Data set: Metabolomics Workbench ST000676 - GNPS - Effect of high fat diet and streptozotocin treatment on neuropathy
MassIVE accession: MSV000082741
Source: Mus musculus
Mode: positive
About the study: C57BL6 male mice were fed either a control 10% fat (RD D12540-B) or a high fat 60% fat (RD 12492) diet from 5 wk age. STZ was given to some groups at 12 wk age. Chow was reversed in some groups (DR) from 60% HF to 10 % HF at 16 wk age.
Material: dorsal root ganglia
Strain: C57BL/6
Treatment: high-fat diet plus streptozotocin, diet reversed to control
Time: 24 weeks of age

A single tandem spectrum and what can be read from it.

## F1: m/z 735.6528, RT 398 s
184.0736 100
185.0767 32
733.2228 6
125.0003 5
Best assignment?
Not annotated.
